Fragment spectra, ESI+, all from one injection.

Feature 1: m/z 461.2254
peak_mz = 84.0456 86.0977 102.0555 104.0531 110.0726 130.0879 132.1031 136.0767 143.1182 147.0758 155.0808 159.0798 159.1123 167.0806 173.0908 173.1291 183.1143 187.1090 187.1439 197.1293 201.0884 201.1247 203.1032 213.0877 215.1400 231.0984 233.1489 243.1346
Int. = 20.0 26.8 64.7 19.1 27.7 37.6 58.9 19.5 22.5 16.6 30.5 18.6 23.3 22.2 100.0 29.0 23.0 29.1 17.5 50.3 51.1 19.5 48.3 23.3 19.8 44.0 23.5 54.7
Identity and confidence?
C19H33N4O9+; most likely C19H32N4O9 as [M+H]+. No structure assigned. Retention time: 2.5 min.
Peaks:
  243.1346 C11H19N2O4+
  233.1489 C10H21N2O4+
  231.0984 C9H15N2O5+
  215.1400 C10H19N2O3+
  213.0877 C9H13N2O4+
  203.1032 C8H15N2O4+
  201.1247 C9H17N2O3+
  201.0884 C8H13N2O4+
  197.1293 C10H17N2O2+
  187.1439 C9H19N2O2+
  187.1090 C8H15N2O3+
  183.1143 C9H15N2O2+
  173.1291 C8H17N2O2+
  173.0908 C7H13N2O3+
  167.0806 C8H11N2O2+
  159.1123 C7H15N2O2+
  155.0808 C7H11N2O2+
  147.0758 C5H11N2O3+
  143.1182 C7H15N2O+
  136.0767 C8H10NO+
  132.1031 C6H14NO2+
  130.0879 C6H12NO2+
  110.0726 C5H8N3+
  102.0555 C4H8NO2+
  86.0977 C5H12N+
  84.0456 C4H6NO+

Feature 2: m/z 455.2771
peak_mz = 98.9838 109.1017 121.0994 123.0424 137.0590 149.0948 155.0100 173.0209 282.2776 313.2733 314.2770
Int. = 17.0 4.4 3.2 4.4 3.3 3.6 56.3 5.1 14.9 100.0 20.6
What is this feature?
C21H44O8P+; most likely C21H43O8P as [M+H]+. No structure assigned. Retention time: 6.5 min.
Peaks:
  313.2733 C19H37O3+ (loss of C2H7O5P)
  173.0209 C3H10O6P+
  155.0100 C3H8O5P+
  109.1017 C8H13+
  98.9838 H4O4P+
Possible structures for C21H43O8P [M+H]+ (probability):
  CCCCCCCCCCCCCCCC(=O)OCC(O)COP(=O)(O)OCCO (in silico): 18%
  CCCCCCCCCCCCCC(=O)OCC(O)COP(=O)(O)OCC(O)CC: 7%
  CCCCCCCCCCCCCCCC(=O)OCC(COP(=O)(O)O)OCCO: 5%
  something else: 70%

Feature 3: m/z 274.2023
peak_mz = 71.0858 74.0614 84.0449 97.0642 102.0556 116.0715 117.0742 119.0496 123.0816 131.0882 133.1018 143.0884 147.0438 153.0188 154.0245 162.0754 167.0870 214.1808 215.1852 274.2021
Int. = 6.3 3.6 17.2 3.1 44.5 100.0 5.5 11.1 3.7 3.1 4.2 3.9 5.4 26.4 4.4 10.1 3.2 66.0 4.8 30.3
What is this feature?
C14H28NO4+; most likely C14H27NO4 as [M+H]+. No structure assigned. Class: Carboxylic acids and derivatives. Retention time: 3.7 min.
Peaks:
  274.2021 C14H28NO4+ (precursor)
  214.1808 C12H24NO2+ (loss of C2H4O2)
  162.0754 C6H12NO4+ (loss of C8H16)
  133.1018 C10H13+ (loss of C4H15NO4)
  119.0496 C8H7O+ (loss of C6H21NO3)
  116.0715 C5H10NO2+ (loss of C9H18O2)
  102.0556 C4H8NO2+ (loss of C10H20O2)
  84.0449 C4H6NO+ (loss of C10H22O3)
  71.0858 C5H11+
Possible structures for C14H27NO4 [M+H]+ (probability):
  3-[2-carboxyethyl(octyl)amino]propanoic acid, CCCCCCCCN(CCC(=O)O)CCC(=O)O: 36%
  3-[2-carboxyethyl(2-ethylhexyl)amino]propanoic acid, CCCCC(CC)CN(CCC(=O)O)CCC(=O)O: 18%
  something else: 46%

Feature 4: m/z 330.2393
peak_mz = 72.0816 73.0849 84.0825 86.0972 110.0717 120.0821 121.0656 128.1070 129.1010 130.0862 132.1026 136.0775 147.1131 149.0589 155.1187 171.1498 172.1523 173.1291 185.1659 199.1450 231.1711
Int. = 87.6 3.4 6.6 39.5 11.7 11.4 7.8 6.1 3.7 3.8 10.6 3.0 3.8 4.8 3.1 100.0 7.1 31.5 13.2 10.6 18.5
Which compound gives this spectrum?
C16H32N3O4+; most likely C16H31N3O4 as [M+H]+. No structure assigned. Retention time: 3.1 min.
Peaks:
  231.1711 C11H23N2O3+ (loss of C5H9NO)
  199.1450 C10H19N2O2+ (loss of C6H13NO2)
  185.1659 C10H21N2O+ (loss of C6H11NO3)
  173.1291 C8H17N2O2+ (loss of C8H15NO2)
  171.1498 C9H19N2O+ (loss of C7H13NO3)
  132.1026 C6H14NO2+ (loss of C10H18N2O2)
  128.1070 C7H14NO+
  121.0656 C8H9O+
  120.0821 C8H10N+
  110.0717 C5H8N3+
  86.0972 C5H12N+
  84.0825 C5H10N+
  72.0816 C4H10N+
Possible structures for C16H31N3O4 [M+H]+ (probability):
  Val-Val-Ile, CCC(C)C(NC(=O)C(NC(=O)C(N)C(C)C)C(C)C)C(=O)O: 30%
  Val-Val-Leu, CC(C)CC(NC(=O)C(NC(=O)C(N)C(C)C)C(C)C)C(=O)O: 9%
  something else: 61%

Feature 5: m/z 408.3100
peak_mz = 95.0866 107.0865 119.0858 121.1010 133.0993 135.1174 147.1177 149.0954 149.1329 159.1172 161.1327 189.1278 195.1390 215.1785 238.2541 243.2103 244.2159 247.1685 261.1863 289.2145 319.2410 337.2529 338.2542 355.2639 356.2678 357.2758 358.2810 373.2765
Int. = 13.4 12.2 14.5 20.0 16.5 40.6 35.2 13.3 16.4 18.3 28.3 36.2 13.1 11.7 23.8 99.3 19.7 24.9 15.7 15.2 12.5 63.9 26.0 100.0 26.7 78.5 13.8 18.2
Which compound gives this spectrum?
The ion is C24H42NO4+. Class: Steroids and steroid derivatives. Retention time: 6.1 min.
Peaks:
  373.2765 C24H37O3+ (loss of H2O + NH3)
  355.2639 C24H35O2+ (loss of 2 H2O + NH3)
  337.2529 C24H33O+ (loss of H9NO3)
  319.2410 C24H31+ (loss of H11NO4)
  289.2145 C19H29O2+ (loss of C5H13NO2)
  261.1863 C17H25O2+ (loss of C7H17NO2)
  247.1685 C16H23O2+ (loss of C8H19NO2)
  243.2103 C18H27+ (loss of C6H15NO4)
  238.2541 C16H32N+ (loss of C8H10O4)
  215.1785 C16H23+ (loss of C8H19NO4)
  195.1390 C12H19O2+
  189.1278 C13H17O+
  161.1327 C12H17+
  159.1172 C12H15+
  149.1329 C11H17+
  149.0954 C10H13O+
  147.1177 C11H15+
  135.1174 C10H15+
  121.1010 C9H13+
  119.0858 C9H11+
  107.0865 C8H11+
  95.0866 C7H11+

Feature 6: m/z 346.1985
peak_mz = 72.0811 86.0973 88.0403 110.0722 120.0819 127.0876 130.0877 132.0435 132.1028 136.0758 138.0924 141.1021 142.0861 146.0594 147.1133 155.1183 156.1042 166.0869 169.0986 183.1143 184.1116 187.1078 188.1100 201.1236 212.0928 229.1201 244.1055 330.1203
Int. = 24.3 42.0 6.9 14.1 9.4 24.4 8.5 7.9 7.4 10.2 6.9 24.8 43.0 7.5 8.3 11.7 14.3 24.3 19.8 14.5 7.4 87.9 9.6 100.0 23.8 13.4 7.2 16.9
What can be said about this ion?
C15H28N3O6+; most likely C15H27N3O6 as [M+H]+. No structure assigned. Retention time: 2.9 min.
Peaks:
  229.1201 C10H17N2O4+ (loss of C5H11NO2)
  212.0928 C10H14NO4+ (loss of C5H14N2O2)
  201.1236 C9H17N2O3+ (loss of C6H11NO3)
  187.1078 C8H15N2O3+ (loss of C7H13NO3)
  184.1116 C13H14N+ (loss of C2H14N2O6)
  183.1143 C9H15N2O2+ (loss of C6H13NO4)
  169.0986 C8H13N2O2+ (loss of C7H15NO4)
  166.0869 C9H12NO2+ (loss of C6H16N2O4)
  156.1042 C8H14NO2+ (loss of C7H14N2O4)
  155.1183 C8H15N2O+ (loss of C7H13NO5)
  147.1133 C6H15N2O2+ (loss of C9H13NO4)
  146.0594 C9H8NO+
  142.0861 C7H12NO2+
  141.1021 C7H13N2O+
  138.0924 C8H12NO+
  136.0758 C8H10NO+
  132.1028 C6H14NO2+
  132.0435 C8H6NO+
  130.0877 C6H12NO2+
  127.0876 C6H11N2O+
  120.0819 C8H10N+
  110.0722 C5H8N3+
  88.0403 C3H6NO2+
  86.0973 C5H12N+
  72.0811 C4H10N+

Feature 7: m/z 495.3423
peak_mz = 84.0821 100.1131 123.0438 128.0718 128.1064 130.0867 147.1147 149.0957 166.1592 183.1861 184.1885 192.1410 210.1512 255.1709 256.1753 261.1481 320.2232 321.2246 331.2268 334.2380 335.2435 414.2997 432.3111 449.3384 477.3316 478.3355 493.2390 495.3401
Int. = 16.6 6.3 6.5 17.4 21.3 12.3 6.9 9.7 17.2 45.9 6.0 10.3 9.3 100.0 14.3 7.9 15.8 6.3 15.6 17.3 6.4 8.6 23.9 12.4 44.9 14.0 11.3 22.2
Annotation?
Tentative composition C27H47N2O6+. Retention time: 5.4 min.
Peaks:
  495.3401 C27H47N2O6+ (precursor)
  477.3316 C27H45N2O5+ (loss of H2O)
  449.3384 C26H45N2O4+ (loss of CH2O2)
  432.3111 C26H42NO4+ (loss of CH5NO2)
  414.2997 C26H40NO3+ (loss of CH7NO3)
  334.2380 C20H32NO3+ (loss of C7H15NO3)
  320.2232 C19H30NO3+ (loss of C8H17NO3)
  255.1709 C13H23N2O3+
  210.1512 C12H20NO2+
  192.1410 C12H18NO+
  183.1861 C11H23N2+
  166.1592 C11H20N+
  149.0957 C10H13O+
  147.1147 C6H15N2O2+
  130.0867 C6H12NO2+
  128.1064 C7H14NO+
  128.0718 C6H10NO2+
  123.0438 C7H7O2+
  100.1131 C6H14N+
  84.0821 C5H10N+

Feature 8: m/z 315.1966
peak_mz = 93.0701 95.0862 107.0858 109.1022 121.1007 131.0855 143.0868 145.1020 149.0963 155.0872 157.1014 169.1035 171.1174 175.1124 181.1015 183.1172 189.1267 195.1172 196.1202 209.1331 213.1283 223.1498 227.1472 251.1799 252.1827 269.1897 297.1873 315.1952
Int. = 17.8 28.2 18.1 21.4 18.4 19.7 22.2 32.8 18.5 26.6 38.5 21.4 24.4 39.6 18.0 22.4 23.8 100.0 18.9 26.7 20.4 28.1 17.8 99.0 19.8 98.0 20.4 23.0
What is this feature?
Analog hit: 7-hydroxy-1,4a-dimethyl-9-oxo-7-propan-2-yl-2,3,4,4b,5,6,10,10a-octahydrophenanthrene-1-carboxylic acid | CC(C)C1(O)C=C2C(=O)CC3C(C)(C(=O)O)CCCC3(C)C2CC1 | [M+H-H2O]+ | delta -2.0157 | -H2. Ion formula C20H27O3+. The scaffold is a hypothesis. Retention time: 4.8 min.
Peaks:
  315.1952 C20H27O3+ (precursor)
  297.1873 C20H25O2+ (loss of H2O)
  269.1897 C19H25O+ (loss of CH2O2)
  251.1799 C19H23+ (loss of CH2O2 + H2O)
  213.1283 C15H17O+ (loss of C5H10O2)
  209.1331 C16H17+ (loss of C4H10O3)
  195.1172 C15H15+ (loss of C5H12O3)
  189.1267 C13H17O+ (loss of C7H10O2)
  183.1172 C14H15+ (loss of C6H12O3)
  181.1015 C14H13+ (loss of C6H14O3)
  175.1124 C12H15O+ (loss of C8H12O2)
  171.1174 C13H15+ (loss of C7H12O3)
  169.1035 C13H13+ (loss of C7H14O3)
  157.1014 C12H13+ (loss of C8H14O3)
  155.0872 C12H11+ (loss of C8H16O3)
  149.0963 C10H13O+ (loss of C10H14O2)
  145.1020 C11H13+ (loss of C9H14O3)
  143.0868 C11H11+ (loss of C9H16O3)
  131.0855 C10H11+ (loss of C10H16O3)
  121.1007 C9H13+ (loss of C11H14O3)
  109.1022 C8H13+
  107.0858 C8H11+
  95.0862 C7H11+
  93.0701 C7H9+

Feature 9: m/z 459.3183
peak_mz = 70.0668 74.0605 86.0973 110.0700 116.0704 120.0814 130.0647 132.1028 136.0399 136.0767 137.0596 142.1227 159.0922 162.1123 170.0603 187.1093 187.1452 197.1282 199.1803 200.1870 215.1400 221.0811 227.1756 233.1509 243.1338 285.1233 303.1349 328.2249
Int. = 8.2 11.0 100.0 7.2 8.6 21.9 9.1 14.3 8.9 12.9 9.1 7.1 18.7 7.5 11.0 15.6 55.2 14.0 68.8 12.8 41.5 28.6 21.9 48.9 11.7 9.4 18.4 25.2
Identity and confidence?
C22H43N4O6+; most likely C22H42N4O6 as [M+H]+. No structure assigned. Retention time: 3.7 min.
Peaks:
  243.1338 C11H19N2O4+
  233.1509 C10H21N2O4+
  227.1756 C12H23N2O2+
  215.1400 C10H19N2O3+
  199.1803 C11H23N2O+
  197.1282 C10H17N2O2+
  187.1452 C9H19N2O2+
  187.1093 C8H15N2O3+
  170.0603 C11H8NO+
  162.1123 C7H16NO3+
  159.0922 C10H11N2+
  142.1227 C8H16NO+
  137.0596 C8H9O2+
  136.0767 C8H10NO+
  136.0399 C7H6NO2+
  132.1028 C6H14NO2+
  130.0647 C9H8N+
  120.0814 C8H10N+
  116.0704 C5H10NO2+
  110.0700 C5H8N3+
  86.0973 C5H12N+
  74.0605 C3H8NO+
  70.0668 C4H8N+

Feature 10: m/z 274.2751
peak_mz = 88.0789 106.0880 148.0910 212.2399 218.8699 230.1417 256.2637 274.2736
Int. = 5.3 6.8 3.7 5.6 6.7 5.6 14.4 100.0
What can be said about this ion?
The ion is C16H36NO2+. Retention time: 12.2 min.
Peaks:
  274.2736 C16H36NO2+ (precursor)
  256.2637 C16H34NO+ (loss of H2O)
  212.2399 C14H30N+ (loss of C2H6O2)
  106.0880 C4H12NO2+ (loss of C12H24)
Possible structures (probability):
  Lauryldiethanolamine, CCCCCCCCCCCCN(CCO)CCO as [M+H]+: 30%
  Palmitic acid, CCCCCCCCCCCCCCCC(=O)O as [M+NH4]+: 4%
  something else: 66%

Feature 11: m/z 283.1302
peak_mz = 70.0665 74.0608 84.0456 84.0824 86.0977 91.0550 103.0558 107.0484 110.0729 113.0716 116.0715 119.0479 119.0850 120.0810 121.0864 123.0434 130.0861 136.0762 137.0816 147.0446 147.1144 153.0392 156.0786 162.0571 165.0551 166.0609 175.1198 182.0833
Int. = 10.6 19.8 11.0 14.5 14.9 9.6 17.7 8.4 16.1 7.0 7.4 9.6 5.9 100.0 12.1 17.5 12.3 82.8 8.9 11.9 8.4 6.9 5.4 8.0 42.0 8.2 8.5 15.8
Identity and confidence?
C13H19N2O5+; most likely C13H18N2O5 as [M+H]+. No structure assigned. Retention time: 0.6 min.
Peaks:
  182.0833 C9H12NO3+ (loss of C4H7NO2)
  165.0551 C9H9O3+ (loss of C4H10N2O2)
  162.0571 C9H8NO2+ (loss of C4H11NO3)
  147.1144 C6H15N2O2+ (loss of C7H4O3)
  147.0446 C9H7O2+ (loss of C4H12N2O3)
  136.0762 C8H10NO+ (loss of C5H9NO4)
  130.0861 C6H12NO2+ (loss of C7H7NO3)
  123.0434 C7H7O2+ (loss of C6H12N2O3)
  120.0810 C8H10N+ (loss of C5H9NO5)
  119.0850 C9H11+ (loss of C4H8N2O5)
  119.0479 C8H7O+ (loss of C5H12N2O4)
  116.0715 C5H10NO2+ (loss of C8H9NO3)
  113.0716 C5H9N2O+ (loss of C8H10O4)
  107.0484 C7H7O+ (loss of C6H12N2O4)
  103.0558 C8H7+ (loss of C5H12N2O5)
  91.0550 C7H7+ (loss of C6H12N2O5)
  86.0977 C5H12N+ (loss of C8H7NO5)
  84.0824 C5H10N+ (loss of C8H9NO5)
  84.0456 C4H6NO+ (loss of C9H13NO4)
  74.0608 C3H8NO+
  70.0665 C4H8N+
Possible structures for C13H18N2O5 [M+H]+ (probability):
  Thr-Tyr, CC(O)C(N)C(=O)NC(Cc1ccc(O)cc1)C(=O)O: 47%
  CC(OC(=O)C(N)Cc1ccc(O)cc1)C(N)C(=O)O: 3%
  something else: 50%

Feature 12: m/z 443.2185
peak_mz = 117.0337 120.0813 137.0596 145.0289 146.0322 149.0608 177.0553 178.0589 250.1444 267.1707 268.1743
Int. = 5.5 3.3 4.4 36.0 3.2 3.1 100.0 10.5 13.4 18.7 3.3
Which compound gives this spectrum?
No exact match. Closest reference: Diferuloyl putrescine, COc1cc(C=CC(=O)NCCCCNC(=O)C=Cc2ccc(O)c(OC)c2)ccc1O ([M+H]+ 441.2020), shifted by +2.0157 (+H2). Likely C24H30N2O6, observed as [M+H]+. Probably two more hydrogens (a reduced form); the site is not known. Treat the relationship as a lead only. Retention time: 4.1 min.
Peaks:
  267.1707 C14H23N2O3+ (loss of C10H8O3)
  250.1444 C14H20NO3+ (loss of C10H11NO3)
  177.0553 C10H9O3+
  149.0608 C9H9O2+
  145.0289 C9H5O2+
  117.0337 C8H5O+

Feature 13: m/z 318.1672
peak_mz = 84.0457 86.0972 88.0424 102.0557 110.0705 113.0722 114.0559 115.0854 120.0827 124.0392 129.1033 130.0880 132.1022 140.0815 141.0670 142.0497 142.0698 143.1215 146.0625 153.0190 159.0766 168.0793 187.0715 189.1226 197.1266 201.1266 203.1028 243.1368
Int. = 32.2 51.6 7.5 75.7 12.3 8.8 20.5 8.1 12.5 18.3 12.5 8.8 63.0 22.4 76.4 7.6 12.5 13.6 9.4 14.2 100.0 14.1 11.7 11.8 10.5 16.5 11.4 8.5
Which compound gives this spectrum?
C13H24N3O6+; most likely C13H23N3O6 as [M+H]+. No structure assigned. Class: Carboxylic acids and derivatives. Retention time: 1.3 min.
Peaks:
  243.1368 C11H19N2O4+ (loss of C2H5NO2)
  203.1028 C8H15N2O4+ (loss of C5H9NO2)
  189.1226 C8H17N2O3+ (loss of C5H7NO3)
  187.0715 C7H11N2O4+ (loss of C6H13NO2)
  159.0766 C6H11N2O3+ (loss of C7H13NO3)
  153.0190 C7H5O4+ (loss of C6H19N3O2)
  142.0497 C6H8NO3+ (loss of C7H16N2O3)
  141.0670 C6H9N2O2+ (loss of C7H15NO4)
  140.0815 C6H10N3O+ (loss of C7H14O5)
  132.1022 C6H14NO2+ (loss of C7H10N2O4)
  130.0880 C6H12NO2+ (loss of C7H12N2O4)
  129.1033 C6H13N2O+ (loss of C7H11NO5)
  124.0392 C6H6NO2+ (loss of C7H18N2O4)
  120.0827 C8H10N+ (loss of C5H14N2O6)
  115.0854 C5H11N2O+
  114.0559 C5H8NO2+
  113.0722 C5H9N2O+
  110.0705 C5H8N3+
  102.0557 C4H8NO2+
  86.0972 C5H12N+
  84.0457 C4H6NO+
Possible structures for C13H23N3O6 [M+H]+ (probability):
  Gly-Glu-Leu, CC(C)CC(NC(=O)C(CCC(=O)O)NC(=O)CN)C(=O)O: 12%
  Gly-Glu-Ile, CCC(C)C(NC(=O)C(CCC(=O)O)NC(=O)CN)C(=O)O: 8%
  something else: 80%

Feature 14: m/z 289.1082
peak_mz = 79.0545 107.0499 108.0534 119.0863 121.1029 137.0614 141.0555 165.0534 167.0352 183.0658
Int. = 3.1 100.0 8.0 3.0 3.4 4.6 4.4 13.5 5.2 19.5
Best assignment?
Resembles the [M+H]+ spectrum of 1-(2,6-dimethoxyphenyl)-3-(4-hydroxyphenyl)propan-1-one (COc1cccc(OC)c1C(=O)CCc1ccc(O)cc1, m/z 287.1278); the precursor differs by +O -CH2. Ion C16H17O5+, neutral C16H16O5. Treat the relationship as a lead only. Retention time: 5.2 min.
Peaks:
  183.0658 C9H11O4+ (loss of C7H6O)
  165.0534 C9H9O3+ (loss of C7H8O2)
  141.0555 C7H9O3+ (loss of C9H8O2)
  137.0614 C8H9O2+ (loss of C8H8O3)
  107.0499 C7H7O+ (loss of C9H10O4)
  79.0545 C6H7+

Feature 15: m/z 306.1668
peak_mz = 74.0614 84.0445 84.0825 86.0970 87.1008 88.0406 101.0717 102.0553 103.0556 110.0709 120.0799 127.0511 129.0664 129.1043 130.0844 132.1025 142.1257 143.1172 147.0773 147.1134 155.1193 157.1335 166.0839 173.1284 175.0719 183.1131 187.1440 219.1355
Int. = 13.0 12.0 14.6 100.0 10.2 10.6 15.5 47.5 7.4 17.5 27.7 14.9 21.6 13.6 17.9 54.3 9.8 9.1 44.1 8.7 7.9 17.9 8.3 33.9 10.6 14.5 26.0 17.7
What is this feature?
C12H24N3O6+; most likely C12H23N3O6 as [M+H]+. No structure assigned. Retention time: 0.9 min.
Peaks:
  219.1355 C9H19N2O4+ (loss of C3H5NO2)
  187.1440 C9H19N2O2+ (loss of C3H5NO4)
  183.1131 C9H15N2O2+ (loss of C3H9NO4)
  175.0719 C6H11N2O4+ (loss of C6H13NO2)
  173.1284 C8H17N2O2+ (loss of C4H7NO4)
  166.0839 C4H12N3O4+ (loss of C8H12O2)
  157.1335 C8H17N2O+ (loss of C4H7NO5)
  155.1193 C8H15N2O+ (loss of C4H9NO5)
  147.1134 C6H15N2O2+ (loss of C6H9NO4)
  147.0773 C5H11N2O3+ (loss of C7H13NO3)
  143.1172 C7H15N2O+ (loss of C5H9NO5)
  132.1025 C6H14NO2+ (loss of C6H10N2O4)
  129.1043 C6H13N2O+ (loss of C6H11NO5)
  129.0664 C5H9N2O2+ (loss of C7H15NO4)
  127.0511 C5H7N2O2+ (loss of C7H17NO4)
  120.0799 C8H10N+ (loss of C4H14N2O6)
  110.0709 C5H8N3+ (loss of C7H16O6)
  102.0553 C4H8NO2+
  101.0717 C4H9N2O+
  88.0406 C3H6NO2+
  86.0970 C5H12N+
  84.0825 C5H10N+
  84.0445 C4H6NO+
  74.0614 C3H8NO+
Possible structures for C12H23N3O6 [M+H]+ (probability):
  Ser-Ser-Ile, CCC(C)C(NC(=O)C(CO)NC(=O)C(N)CO)C(=O)O: 10%
  Ser-Ser-Leu, CC(C)CC(NC(=O)C(CO)NC(=O)C(N)CO)C(=O)O: 5%
  something else: 85%

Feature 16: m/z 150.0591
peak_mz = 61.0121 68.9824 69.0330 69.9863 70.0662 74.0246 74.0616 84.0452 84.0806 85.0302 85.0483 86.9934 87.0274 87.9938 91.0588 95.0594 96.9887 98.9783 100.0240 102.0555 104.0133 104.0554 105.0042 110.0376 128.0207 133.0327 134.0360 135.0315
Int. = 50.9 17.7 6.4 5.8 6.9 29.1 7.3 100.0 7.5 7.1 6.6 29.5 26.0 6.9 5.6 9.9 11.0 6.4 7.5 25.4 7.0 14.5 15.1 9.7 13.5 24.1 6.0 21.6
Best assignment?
The ion is C5H12NO2S+. Retention time: 0.3 min.
Peaks:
  133.0327 C5H9O2S+ (loss of NH3)
  102.0555 C4H8NO2+ (loss of CH4S)
  91.0588 C4H11S+ (loss of CHNO2)
  87.0274 C4H7S+ (loss of CH5NO2)
  85.0302 C4H5O2+ (loss of CH7NS)
  84.0806 C5H10N+ (loss of H2O2S)
  84.0452 C4H6NO+ (loss of CH6OS)
  74.0616 C3H8NO+ (loss of C2H4OS)
  74.0246 C2H4NO2+ (loss of C3H8S)
  70.0662 C4H8N+ (loss of CH4O2S)
  69.0330 C4H5O+ (loss of CH7NOS)
  61.0121 C2H5S+ (loss of C3H7NO2)

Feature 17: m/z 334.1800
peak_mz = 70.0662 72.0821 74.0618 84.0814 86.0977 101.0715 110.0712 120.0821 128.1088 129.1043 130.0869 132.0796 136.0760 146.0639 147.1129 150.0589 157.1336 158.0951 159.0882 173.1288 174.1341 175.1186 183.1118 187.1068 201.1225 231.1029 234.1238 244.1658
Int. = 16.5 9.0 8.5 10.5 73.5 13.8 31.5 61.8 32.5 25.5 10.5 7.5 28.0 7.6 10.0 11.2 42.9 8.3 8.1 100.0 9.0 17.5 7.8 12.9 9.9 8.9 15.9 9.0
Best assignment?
C14H28N3O4S+; most likely C14H27N3O4S as [M+H]+. No structure assigned. Retention time: 2.7 min.
Peaks:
  244.1658 C11H22N3O3+ (loss of C3H6OS)
  234.1238 C12H16N3O2+ (loss of C2H12O2S)
  201.1225 C9H17N2O3+ (loss of C5H11NOS)
  187.1068 C8H15N2O3+ (loss of C6H13NOS)
  183.1118 C9H15N2O2+ (loss of C5H13NO2S)
  173.1288 C8H17N2O2+ (loss of C6H11NO2S)
  157.1336 C8H17N2O+ (loss of C6H11NO3S)
  150.0589 C5H12NO2S+ (loss of C9H16N2O2)
  147.1129 C6H15N2O2+ (loss of C8H13NO2S)
  146.0639 C6H12NOS+ (loss of C8H16N2O3)
  136.0760 C8H10NO+ (loss of C6H18N2O3S)
  132.0796 C9H10N+
  130.0869 C6H12NO2+
  129.1043 C6H13N2O+
  128.1088 C7H14NO+
  120.0821 C8H10N+
  110.0712 C5H8N3+
  101.0715 C4H9N2O+
  86.0977 C5H12N+
  84.0814 C5H10N+
  74.0618 C3H8NO+
  72.0821 C4H10N+
  70.0662 C4H8N+

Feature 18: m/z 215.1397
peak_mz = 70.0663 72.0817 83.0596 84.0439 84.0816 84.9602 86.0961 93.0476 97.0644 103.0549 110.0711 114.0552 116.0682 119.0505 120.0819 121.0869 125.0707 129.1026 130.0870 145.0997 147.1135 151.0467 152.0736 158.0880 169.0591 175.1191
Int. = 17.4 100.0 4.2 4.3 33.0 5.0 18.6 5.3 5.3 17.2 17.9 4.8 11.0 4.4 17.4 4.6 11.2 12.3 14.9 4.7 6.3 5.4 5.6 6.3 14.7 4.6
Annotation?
C10H19N2O3+; most likely C10H18N2O3 as [M+H]+. No structure assigned. Class: Carboxylic acids and derivatives. Retention time: 0.5 min.
Peaks:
  147.1135 C6H15N2O2+ (loss of C4H4O)
  130.0870 C6H12NO2+ (loss of C4H7NO)
  129.1026 C6H13N2O+ (loss of C4H6O2)
  125.0707 C6H9N2O+ (loss of C4H10O2)
  120.0819 C8H10N+ (loss of C2H9NO3)
  119.0505 C8H7O+ (loss of C2H12N2O2)
  114.0552 C5H8NO2+ (loss of C5H11NO)
  103.0549 C8H7+ (loss of C2H12N2O3)
  97.0644 C6H9O+ (loss of C4H10N2O2)
  86.0961 C5H12N+ (loss of C5H7NO3)
  84.0816 C5H10N+ (loss of C5H9NO3)
  84.0439 C4H6NO+ (loss of C6H13NO2)
  83.0596 C4H7N2+ (loss of C6H12O3)
  72.0817 C4H10N+ (loss of C6H9NO3)
  70.0663 C4H8N+ (loss of C6H11NO3)

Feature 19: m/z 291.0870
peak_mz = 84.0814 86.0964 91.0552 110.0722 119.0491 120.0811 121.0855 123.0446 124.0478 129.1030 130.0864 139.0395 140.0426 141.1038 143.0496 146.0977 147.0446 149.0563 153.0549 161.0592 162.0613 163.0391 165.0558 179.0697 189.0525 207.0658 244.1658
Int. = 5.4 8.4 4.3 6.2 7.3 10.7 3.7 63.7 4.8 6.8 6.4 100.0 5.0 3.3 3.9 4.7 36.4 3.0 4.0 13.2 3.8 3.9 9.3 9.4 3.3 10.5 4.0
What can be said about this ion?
[M+H]+ of C15H14O6. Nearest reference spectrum epicatechin, Oc1cc(O)c2c(c1)OC(c1ccc(O)c(O)c1)C(O)C2; the fit is partial, so an isomer is as likely. Alternative with the same formula: 3`,4,4`,5,7-Pentahydroxyflavan (Oc1cc(O)c2c(c1)OC(c1ccc(O)c(O)c1)CC2O). Retention time: 3.0 min.
Peaks:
  207.0658 C11H11O4+ (loss of C4H4O2)
  179.0697 C10H11O3+ (loss of C5H4O3)
  165.0558 C9H9O3+ (loss of C6H6O3)
  163.0391 C9H7O3+ (loss of C6H8O3)
  161.0592 C10H9O2+ (loss of C5H6O4)
  153.0549 C8H9O3+ (loss of C7H6O3)
  147.0446 C9H7O2+ (loss of C6H8O4)
  143.0496 C10H7O+ (loss of C5H8O5)
  139.0395 C7H7O3+ (loss of C8H8O3)
  123.0446 C7H7O2+ (loss of C8H8O4)
  119.0491 C8H7O+ (loss of C7H8O5)

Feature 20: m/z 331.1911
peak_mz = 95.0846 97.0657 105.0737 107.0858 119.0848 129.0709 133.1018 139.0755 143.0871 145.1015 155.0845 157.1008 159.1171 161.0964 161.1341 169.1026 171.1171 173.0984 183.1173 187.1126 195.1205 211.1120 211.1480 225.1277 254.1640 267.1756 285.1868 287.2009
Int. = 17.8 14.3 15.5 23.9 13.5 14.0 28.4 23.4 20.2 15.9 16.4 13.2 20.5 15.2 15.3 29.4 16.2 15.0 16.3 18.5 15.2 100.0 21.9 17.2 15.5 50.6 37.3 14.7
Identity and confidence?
The ion is C20H27O4+. Retention time: 4.4 min.
Peaks:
  287.2009 C19H27O2+ (loss of CO2)
  285.1868 C19H25O2+ (loss of CH2O2)
  267.1756 C19H23O+ (loss of CH2O2 + H2O)
  225.1277 C16H17O+ (loss of C4H10O3)
  211.1480 C16H19+ (loss of C4H8O4)
  211.1120 C15H15O+ (loss of C5H12O3)
  187.1126 C13H15O+ (loss of C7H12O3)
  183.1173 C14H15+ (loss of C6H12O4)
  173.0984 C12H13O+ (loss of C8H14O3)
  171.1171 C13H15+ (loss of C7H12O4)
  169.1026 C13H13+ (loss of C7H14O4)
  161.1341 C12H17+ (loss of C8H10O4)
  161.0964 C11H13O+ (loss of C9H14O3)
  159.1171 C12H15+ (loss of C8H12O4)
  157.1008 C12H13+ (loss of C8H14O4)
  155.0845 C12H11+ (loss of C8H16O4)
  145.1015 C11H13+ (loss of C9H14O4)
  143.0871 C11H11+ (loss of C9H16O4)
  139.0755 C8H11O2+ (loss of C12H16O2)
  133.1018 C10H13+ (loss of C10H14O4)
  129.0709 C10H9+
  119.0848 C9H11+
  107.0858 C8H11+
  97.0657 C6H9O+
  95.0846 C7H11+

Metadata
Source: Mus musculus
Acquired on: maXis
Preparation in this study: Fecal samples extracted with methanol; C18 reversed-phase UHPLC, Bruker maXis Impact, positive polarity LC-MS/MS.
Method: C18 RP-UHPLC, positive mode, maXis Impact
Material: feces
Extract: methanol
Data set: SEED Mouse Fecal
